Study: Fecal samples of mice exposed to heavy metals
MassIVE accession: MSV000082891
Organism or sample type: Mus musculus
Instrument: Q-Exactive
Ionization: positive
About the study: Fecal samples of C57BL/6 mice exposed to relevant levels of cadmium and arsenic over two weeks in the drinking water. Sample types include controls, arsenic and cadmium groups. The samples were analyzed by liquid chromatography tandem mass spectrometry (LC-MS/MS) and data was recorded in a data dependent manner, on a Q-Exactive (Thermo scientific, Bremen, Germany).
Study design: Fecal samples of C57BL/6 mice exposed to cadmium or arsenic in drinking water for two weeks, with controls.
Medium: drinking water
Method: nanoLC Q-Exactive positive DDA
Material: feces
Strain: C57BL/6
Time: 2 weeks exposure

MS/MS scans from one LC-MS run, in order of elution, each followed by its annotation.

{"spectrum": "F1", "precursor_mz": 123.0805, "precursor_charge": "1+", "rt_sec": 676, "data": [[123.081,100,"C8H11O+ (precursor)"],[105.070,2],[105.045,3],[105.034,5],[95.086,25,"C7H11+ (loss of CO)"],[95.050,19,"C6H7O+ (loss of C2H4)"],[93.071,4,"C7H9+ (loss of CH2O)"],[81.071,62,"C6H9+ (loss of C2H2O)"],[79.055,28,"C6H7+ (loss of C2H4O)"],[79.019,5,"C5H3O+ (loss of C3H8)"],[67.055,21,"C5H7+ (loss of C3H4O)"],[57.071,2],[55.055,3,"C4H7+ (loss of C4H4O)"]]}
Interpretation: The ion is C8H11O+.

{"spectrum": "F2", "precursor_mz": 101.0600, "precursor_charge": "1+", "rt_sec": 677, "data": [[101.060,42,"C5H9O2+ (precursor)"],[83.050,85,"C5H7O+ (loss of H2O)"],[60.045,3],[59.061,14],[59.050,32,"C3H7O+ (loss of C2H2O)"],[55.055,100,"C4H7+ (loss of CH2O2)"]]}
Interpretation: The ion is C5H9O2+. May be an in-source fragment.

{"spectrum": "F3", "precursor_mz": 260.1492, "precursor_charge": "1+", "rt_sec": 677, "data": [[225.113,13,"C12H17O4+ (loss of H2O + NH3)"],[207.102,21,"C12H15O3+ (loss of 2 H2O + NH3)"],[197.118,54,"C11H17O3+ (loss of CH5NO2)"],[189.091,17,"C12H13O2+ (loss of H9NO3)"],[183.102,37,"C10H15O3+ (loss of C2H7NO2)"],[179.107,56,"C11H15O2+ (loss of CH7NO3)"],[166.086,10],[165.091,68,"C10H13O2+ (loss of C2H9NO3)"],[163.112,11,"C11H15O+ (loss of CH7NO4)"],[161.096,28,"C11H13O+ (loss of CH9NO4)"],[155.107,10,"C9H15O2+"],[151.076,19,"C9H11O2+"],[137.097,20,"C9H13O+"],[133.101,26,"C10H13+"],[130.050,100],[123.081,30,"C8H11O+"],[121.102,17,"C9H13+"],[119.086,58,"C9H11+"],[109.102,12,"C8H13+"],[105.070,10,"C8H9+"],[102.056,27],[97.066,15,"C6H9O+"],[95.086,19,"C7H11+"],[86.097,13],[85.065,32,"C5H9O+"],[84.045,23],[72.082,12],[57.071,19,"C4H9+"]]}
Interpretation: The ion is C12H22NO5+.

{"spectrum": "F4", "precursor_mz": 209.1537, "precursor_charge": "1+", "rt_sec": 679, "data": [[209.154,94,"C13H21O2+ (precursor)"],[191.144,64,"C13H19O+ (loss of H2O)"],[191.107,46],[191.090,22],[191.070,21],[173.133,31,"C13H17+ (loss of 2 H2O)"],[167.143,27,"C11H19O+ (loss of C2H2O)"],[167.107,26,"C10H15O2+ (loss of C3H6)"],[163.112,47,"C11H15O+ (loss of C2H6O)"],[153.091,61,"C9H13O2+ (loss of C4H8)"],[151.112,31,"C10H15O+ (loss of C3H6O)"],[149.096,53,"C10H13O+ (loss of C3H8O)"],[149.060,21],[145.102,32,"C11H13+ (loss of C2H8O2)"],[135.117,25,"C10H15+ (loss of C3H6O2)"],[135.081,40,"C9H11O+ (loss of C4H10O)"],[133.102,62,"C10H13+ (loss of C3H8O2)"],[131.086,39,"C10H11+ (loss of C3H10O2)"],[123.081,35,"C8H11O+ (loss of C5H10O)"],[121.102,61,"C9H13+ (loss of C4H8O2)"],[121.065,24,"C8H9O+ (loss of C5H12O)"],[109.102,38,"C8H13+"],[109.065,100,"C7H9O+"],[107.086,45,"C8H11+"],[97.065,86,"C6H9O+"],[95.086,28,"C7H11+"],[93.071,32,"C7H9+"],[81.071,21,"C6H9+"]]}
Interpretation: The ion is C13H21O2+.

{"spectrum": "F5", "precursor_mz": 241.1435, "precursor_charge": "1+", "rt_sec": 680, "data": [[223.169,23],[223.133,42,"C13H19O3+ (loss of H2O)"],[205.159,28],[205.123,61,"C13H17O2+ (loss of 2 H2O)"],[187.112,36,"C13H15O+ (loss of 3 H2O)"],[181.086,24,"C10H13O3+ (loss of C3H8O)"],[177.164,27],[177.128,44,"C12H17O+ (loss of CH2O2 + H2O)"],[177.092,32,"C11H13O2+ (loss of C2H8O2)"],[171.102,65,"C9H15O3+ (loss of C4H6O)"],[163.112,33,"C11H15O+ (loss of C2H6O3)"],[159.117,38,"C12H15+ (loss of CH6O4)"],[153.091,75,"C9H13O2+ (loss of C4H8O2)"],[135.117,28,"C10H15+"],[125.097,88,"C8H13O+"],[123.081,35,"C8H11O+"],[121.102,61,"C9H13+"],[121.065,26,"C8H9O+"],[119.086,24,"C9H11+"],[113.060,36,"C6H9O2+"],[111.081,100,"C7H11O+"],[109.102,28,"C8H13+"],[107.086,31,"C8H11+"],[99.081,34,"C6H11O+"],[95.086,39,"C7H11+"],[93.071,33,"C7H9+"],[83.086,26,"C6H11+"],[81.071,35,"C6H9+"]]}
Interpretation: C13H21O4+; most likely C13H20O4 as [M+H]+. No structure assigned.

{"spectrum": "F6", "precursor_mz": 439.3172, "precursor_charge": "1+", "rt_sec": 681, "data": [[421.308,35,"C24H41N2O4+ (loss of H2O)"],[403.297,43,"C24H39N2O3+ (loss of 2 H2O)"],[385.285,33,"C24H37N2O2+ (loss of 3 H2O)"],[326.249,12,"C22H32NO+"],[273.186,13],[255.175,72],[245.191,11,"C17H25O+"],[237.162,15,"C13H21N2O2+"],[227.180,33,"C17H23+"],[171.117,12,"C13H15+"],[157.098,75,"C7H13N2O2+"],[149.133,14,"C11H17+"],[147.117,11,"C11H15+"],[147.081,12,"C10H11O+"],[133.102,11,"C10H13+"],[131.118,100,"C6H15N2O+"],[131.086,10,"C10H11+"],[121.102,19,"C9H13+"],[119.086,10,"C9H11+"],[115.087,39,"C5H11N2O+"],[114.092,89,"C6H12NO+"],[109.102,10,"C8H13+"],[107.086,13,"C8H11+"],[95.086,13,"C7H11+"],[93.071,17,"C7H9+"],[81.071,17,"C6H9+"],[79.055,10,"C6H7+"],[72.082,16,"C4H10N+"]]}
Interpretation: C24H43N2O5+; most likely C24H42N2O5 as [M+H]+. No structure assigned.

{"spectrum": "F7", "precursor_mz": 139.1118, "precursor_charge": "1+", "rt_sec": 682, "data": [[139.112,100,"C9H15O+ (precursor)"],[121.102,55,"C9H13+ (loss of H2O)"],[121.065,24],[121.040,11],[121.029,22],[111.117,6,"C8H15+ (loss of CO)"],[111.081,23,"C7H11O+ (loss of C2H4)"],[111.044,12],[105.045,4],[103.055,7],[97.102,9,"C7H13+ (loss of C2H2O)"],[97.065,55,"C6H9O+ (loss of C3H6)"],[97.029,6],[95.086,43,"C7H11+ (loss of C2H4O)"],[95.050,49,"C6H7O+ (loss of C3H8)"],[93.071,96,"C7H9+ (loss of C2H6O)"],[91.055,14,"C7H7+ (loss of C2H8O)"],[84.961,4],[83.086,14,"C6H11+ (loss of C3H4O)"],[83.050,34,"C5H7O+ (loss of C4H8)"],[81.071,35,"C6H9+ (loss of C3H6O)"],[79.055,27,"C6H7+ (loss of C3H8O)"],[69.071,50,"C5H9+ (loss of C4H6O)"],[69.034,9,"C4H5O+ (loss of C5H10)"],[67.055,20,"C5H7+ (loss of C4H8O)"],[57.035,7,"C3H5O+ (loss of C6H10)"],[55.055,20,"C4H7+ (loss of C5H8O)"],[55.019,8,"C3H3O+ (loss of C6H12)"]]}
Interpretation: The ion is C9H15O+.

{"spectrum": "F8", "precursor_mz": 389.2690, "precursor_charge": "1+", "rt_sec": 682, "data": [[371.259,27,"C24H35O3+ (loss of H2O)"],[353.248,37,"C24H33O2+ (loss of 2 H2O)"],[353.104,11],[335.239,18,"C24H31O+ (loss of 3 H2O)"],[335.092,9],[325.108,20],[307.097,15],[293.081,10],[217.050,12],[211.149,9,"C16H19+"],[197.133,7,"C15H17+"],[159.117,9,"C12H15+"],[147.117,7,"C11H15+"],[147.064,9],[146.060,26],[145.102,7,"C11H13+"],[137.060,100,"C8H9O2+"],[135.117,7,"C10H15+"],[133.102,7,"C10H13+"],[123.117,9,"C9H15+"],[123.081,7,"C8H11O+"],[121.102,12,"C9H13+"],[119.086,7,"C9H11+"],[109.102,11,"C8H13+"],[107.086,9,"C8H11+"],[95.086,13,"C7H11+"],[93.070,8,"C7H9+"],[81.071,11,"C6H9+"]]}
Interpretation: The ion is C24H37O4+.
Ranked candidates: 25% 3,12-Diketocholanic acid, CC(CCC(=O)O)C1CCC2C3CCC4CC(=O)CCC4(C)C3CC(=O)C12C as [M+H]+; 8% 9(11),(5beta)-Cholenic acid-3alpha-ol-12-one, CC(CCC(=O)O)C1CCC2C3CCC4CC(O)CCC4(C)C3=CC(=O)C12C as [M+H]+; 5% 7-Ketodeoxycholic acid, CC(CCC(=O)O)C1CCC2C3C(=O)CC4CC(O)CCC4(C)C3CC(O)C12C as [M+H-H2O]+; 3% 7alpha-hydroxy-3-oxochol-4-en-24-oate, CC(CCC(=O)O)C1CCC2C3C(O)CC4=CC(=O)CCC4(C)C3CCC12C as [M+H]+; 59% not listed

{"spectrum": "F9", "precursor_mz": 155.1066, "precursor_charge": "1+", "rt_sec": 686, "data": [[155.107,6,"C9H15O2+ (precursor)"],[137.096,9,"C9H13O+ (loss of H2O)"],[127.112,12,"C8H15O+ (loss of CO)"],[119.086,4],[113.964,3],[109.102,100,"C8H13+ (loss of CH2O2)"],[109.066,7,"C7H9O+ (loss of C2H6O)"],[107.086,3],[97.065,8,"C6H9O+ (loss of C3H6O)"],[95.086,25,"C7H11+ (loss of C2H4O2)"],[95.050,4,"C6H7O+ (loss of C3H8O)"],[93.071,5,"C7H9+ (loss of C2H6O2)"],[85.066,3],[81.071,17,"C6H9+ (loss of C3H6O2)"],[71.050,4],[69.071,16,"C5H9+ (loss of C4H6O2)"],[67.055,28,"C5H7+ (loss of C4H8O2)"]]}
Interpretation: The ion is C9H15O2+.

{"spectrum": "F10", "precursor_mz": 319.1652, "precursor_charge": "1+", "rt_sec": 687, "data": [[273.160,29,"C16H21N2O2+ (loss of CH2O2)"],[265.180,29],[247.170,61,"C16H23O2+ (loss of CN2O2)"],[237.185,35],[229.159,22,"C16H21O+ (loss of CH2N2O3)"],[219.175,27,"C15H23O+ (loss of C2N2O3)"],[211.149,13,"C16H19+"],[201.164,47,"C15H21+"],[194.082,55,"C10H12NO3+"],[176.107,20,"C11H14NO+"],[166.087,82,"C9H12NO2+"],[163.112,11,"C11H15O+"],[153.091,13,"C9H13O2+"],[149.096,16,"C10H13O+"],[148.076,75,"C9H10NO+"],[145.101,13,"C11H13+"],[139.076,19,"C8H11O2+"],[137.096,12,"C9H13O+"],[135.117,17,"C10H15+"],[123.117,12,"C9H15+"],[121.102,15,"C9H13+"],[120.081,30,"C8H10N+"],[119.086,11,"C9H11+"],[116.071,100,"C5H10NO2+"],[109.102,27,"C8H13+"],[95.086,32,"C7H11+"],[81.071,27,"C6H9+"],[70.066,16,"C4H8N+"]]}
Interpretation: C17H23N2O4+; most likely C17H22N2O4 as [M+H]+. No structure assigned.

{"spectrum": "F11", "precursor_mz": 179.1067, "precursor_charge": "1+", "rt_sec": 688, "data": [[179.107,88,"C11H15O2+ (precursor)"],[161.132,8],[161.096,35,"C11H13O+ (loss of H2O)"],[161.060,7],[152.107,26],[151.112,7,"C10H15O+ (loss of CO)"],[151.075,4,"C9H11O2+ (loss of C2H4)"],[137.096,100,"C9H13O+ (loss of C2H2O)"],[137.060,30,"C8H9O2+ (loss of C3H6)"],[133.101,45,"C10H13+ (loss of CH2O2)"],[123.117,6,"C9H15+ (loss of C2O2)"],[123.081,6,"C8H11O+ (loss of C3H4O)"],[123.044,5,"C7H7O2+ (loss of C4H8)"],[121.102,7,"C9H13+ (loss of C2H2O2)"],[121.065,10,"C8H9O+ (loss of C3H6O)"],[119.086,41,"C9H11+ (loss of C2H4O2)"],[109.101,8,"C8H13+ (loss of C3H2O2)"],[109.065,6,"C7H9O+ (loss of C4H6O)"],[107.086,7,"C8H11+ (loss of C3H4O2)"],[105.070,17,"C8H9+ (loss of C3H6O2)"],[95.086,9,"C7H11+ (loss of C4H4O2)"],[95.050,4,"C6H7O+ (loss of C5H8O)"],[93.071,7,"C7H9+ (loss of C4H6O2)"],[91.055,11,"C7H7+ (loss of C4H8O2)"],[81.071,9,"C6H9+ (loss of C5H6O2)"],[79.055,4],[59.050,12,"C3H7O+"],[57.071,8,"C4H9+"]]}
Interpretation: The ion is C11H15O2+. Class: Organooxygen compounds.

{"spectrum": "F12", "precursor_mz": 327.2167, "precursor_charge": "1+", "rt_sec": 688, "data": [[291.196,79,"C18H27O3+ (loss of 2 H2O)"],[273.186,100,"C18H25O2+ (loss of 3 H2O)"],[255.176,34,"C18H23O+ (loss of H8O4)"],[237.166,24],[163.112,25,"C11H15O+"],[161.097,25,"C11H13O+"],[149.096,41,"C10H13O+"],[145.101,36,"C11H13+"],[137.096,32,"C9H13O+"],[135.081,30,"C9H11O+"],[133.102,34,"C10H13+"],[131.086,35,"C10H11+"],[125.097,27,"C8H13O+"],[123.081,67,"C8H11O+"],[121.102,47,"C9H13+"],[119.086,32,"C9H11+"],[109.102,33,"C8H13+"],[109.065,39,"C7H9O+"],[107.086,47,"C8H11+"],[105.071,28,"C8H9+"],[99.081,25,"C6H11O+"],[98.985,43],[97.065,39,"C6H9O+"],[95.086,42,"C7H11+"],[93.071,53,"C7H9+"],[81.071,64,"C6H9+"],[79.055,24,"C6H7+"],[67.055,30,"C5H7+"]]}
Interpretation: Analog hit: FA 18:2;O3 | [M+H-H2O]+ | delta +15.9949 | +O. (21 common, 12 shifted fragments) That gives C18H31O5+. Treat the relationship as a lead only.

{"spectrum": "F13", "precursor_mz": 175.1482, "precursor_charge": "1+", "rt_sec": 689, "data": [[175.149,100,"C13H19+ (precursor)"],[157.101,6],[157.086,3],[147.117,14,"C11H15+ (loss of C2H4)"],[147.081,4],[139.112,8],[133.102,90,"C10H13+ (loss of C3H6)"],[131.086,6,"C10H11+ (loss of C3H8)"],[130.066,22],[129.092,4],[129.070,4],[121.102,7,"C9H13+ (loss of C4H6)"],[119.086,46,"C9H11+ (loss of C4H8)"],[111.081,4],[107.086,7,"C8H11+ (loss of C5H8)"],[105.070,17,"C8H9+ (loss of C5H10)"],[97.102,4,"C7H13+ (loss of C6H6)"],[97.066,5],[95.086,17,"C7H11+ (loss of C6H8)"],[93.071,8,"C7H9+ (loss of C6H10)"],[91.055,9,"C7H7+ (loss of C6H12)"],[83.086,9,"C6H11+ (loss of C7H8)"],[81.071,16,"C6H9+ (loss of C7H10)"],[79.055,3],[69.071,18,"C5H9+"],[67.055,3],[55.055,5,"C4H7+"]]}
Interpretation: The ion is C13H19+.

{"spectrum": "F14", "precursor_mz": 127.1119, "precursor_charge": "1+", "rt_sec": 689, "data": [[127.112,24,"C8H15O+ (precursor)"],[109.102,54,"C8H13+ (loss of H2O)"],[109.065,64],[109.029,7],[99.081,10,"C6H11O+ (loss of C2H4)"],[85.066,17,"C5H9O+ (loss of C3H6)"],[83.050,5,"C5H7O+ (loss of C3H8)"],[81.071,100,"C6H9+ (loss of C2H6O)"],[81.034,5],[79.055,22,"C6H7+ (loss of C2H8O)"],[71.050,14,"C4H7O+ (loss of C4H8)"],[69.071,41,"C5H9+ (loss of C3H6O)"],[69.034,3],[67.055,23,"C5H7+ (loss of C3H8O)"],[57.071,10,"C4H9+ (loss of C4H6O)"],[57.034,27,"C3H5O+ (loss of C5H10)"],[55.055,4,"C4H7+ (loss of C4H8O)"]]}
Interpretation: C8H15O+; most likely C8H14O as [M+H]+. No structure assigned.

{"spectrum": "F15", "precursor_mz": 115.0756, "precursor_charge": "1+", "rt_sec": 691, "data": [[115.076,17,"C6H11O2+ (precursor)"],[97.065,34,"C6H9O+ (loss of H2O)"],[97.029,4],[93.037,4],[75.027,4],[73.066,19,"C4H9O+ (loss of C2H2O)"],[70.066,6],[69.071,100,"C5H9+ (loss of CH2O2)"],[59.050,7,"C3H7O+ (loss of C3H4O)"],[57.035,6,"C3H5O+ (loss of C3H6O)"],[55.055,17,"C4H7+ (loss of C2H4O2)"]]}
Interpretation: The ion is C6H11O2+.

{"spectrum": "F16", "precursor_mz": 191.1278, "precursor_charge": "1+", "rt_sec": 692, "data": [[173.117,27,"C9H17O3+ (loss of H2O)"],[117.091,17,"C6H13O2+ (loss of C3H6O2)"],[99.081,88,"C6H11O+ (loss of C3H8O3)"],[71.086,100,"C5H11+"],[57.034,7,"C3H5O+"]]}
Interpretation: C9H19O4+; most likely C9H18O4 as [M+H]+. No structure assigned.
Ranked candidates for C9H18O4 [M+H]+: 49% [(2R)-2,3-dihydroxypropyl] hexanoate, CCCCCC(=O)OCC(O)CO; 51% not listed

{"spectrum": "F17", "precursor_mz": 169.1223, "precursor_charge": "1+", "rt_sec": 692, "data": [[169.123,6,"C10H17O2+ (precursor)"],[151.112,26,"C10H15O+ (loss of H2O)"],[151.076,6],[151.039,15],[133.102,32,"C10H13+ (loss of 2 H2O)"],[127.076,7,"C7H11O2+ (loss of C3H6)"],[125.060,4],[123.117,23,"C9H15+ (loss of CH2O2)"],[123.081,32,"C8H11O+ (loss of C2H6O)"],[113.060,5,"C6H9O2+ (loss of C4H8)"],[111.081,4],[111.045,20,"C6H7O2+ (loss of C4H10)"],[109.102,45,"C8H13+ (loss of C2H4O2)"],[109.065,100,"C7H9O+ (loss of C3H8O)"],[107.086,31,"C8H11+ (loss of C2H6O2)"],[105.070,7,"C8H9+ (loss of C2H8O2)"],[95.086,13,"C7H11+ (loss of C3H6O2)"],[95.050,3],[93.071,8,"C7H9+ (loss of C3H8O2)"],[93.034,4],[91.055,6,"C7H7+ (loss of C3H10O2)"],[85.065,3],[83.050,3],[81.071,51,"C6H9+ (loss of C4H8O2)"],[79.055,7,"C6H7+ (loss of C4H10O2)"],[71.050,7,"C4H7O+ (loss of C6H10O)"],[69.071,18,"C5H9+"],[67.055,9,"C5H7+"]]}
Interpretation: The ion is C10H17O2+.

{"spectrum": "F18", "precursor_mz": 99.0808, "precursor_charge": "1+", "rt_sec": 692, "data": [[99.081,51,"C6H11O+ (precursor)"],[88.005,4],[87.005,13],[81.071,100,"C6H9+ (loss of H2O)"],[81.034,8],[79.055,36],[79.019,7],[71.086,27,"C5H11+ (loss of CO)"],[71.050,91,"C4H7O+ (loss of C2H4)"],[67.990,4],[59.050,4,"C3H7O+ (loss of C3H4)"],[58.066,4],[57.046,5],[57.035,16,"C3H5O+ (loss of C3H6)"],[56.966,12],[55.055,20,"C4H7+ (loss of C2H4O)"],[53.998,4],[53.040,11,"C4H5+ (loss of C2H6O)"],[53.003,23]]}
Interpretation: The ion is C6H11O+. Class: Organooxygen compounds.

{"spectrum": "F19", "precursor_mz": 133.1013, "precursor_charge": "1+", "rt_sec": 692, "data": [[133.102,100,"C10H13+ (precursor)"],[131.086,5],[115.055,3],[105.070,80,"C8H9+ (loss of C2H4)"],[93.071,3],[91.055,33,"C7H7+ (loss of C3H6)"],[89.060,6],[87.101,4],[87.045,4],[86.097,4],[79.055,3],[73.066,14],[55.055,3,"C4H7+ (loss of C6H6)"]]}
Interpretation: The ion is C10H13+.

{"spectrum": "F20", "precursor_mz": 262.1650, "precursor_charge": "1+", "rt_sec": 693, "data": [[262.164,14,"C12H24NO5+ (precursor)"],[234.169,9],[227.128,72,"C12H19O4+ (loss of H2O + NH3)"],[217.142,8],[209.118,35,"C12H17O3+ (loss of 2 H2O + NH3)"],[198.092,13],[191.107,100,"C12H15O2+ (loss of H9NO3)"],[189.147,10],[188.144,13],[181.123,70,"C11H17O2+ (loss of CH7NO3)"],[173.096,11,"C12H13O+ (loss of H11NO4)"],[163.112,44,"C11H15O+ (loss of CH9NO4)"],[153.128,12,"C10H17O+"],[145.102,8,"C11H13+"],[135.117,8,"C10H15+"],[127.076,62,"C7H11O2+"],[121.102,8,"C9H13+"],[121.085,26],[120.081,63],[113.060,24,"C6H9O2+"],[111.081,14,"C7H11O+"],[111.045,32,"C6H7O2+"],[109.102,19,"C8H13+"],[99.081,63,"C6H11O+"],[87.100,17],[86.097,62],[67.055,9,"C5H7+"],[57.034,16,"C3H5O+"]]}
Interpretation: The ion is C12H24NO5+.
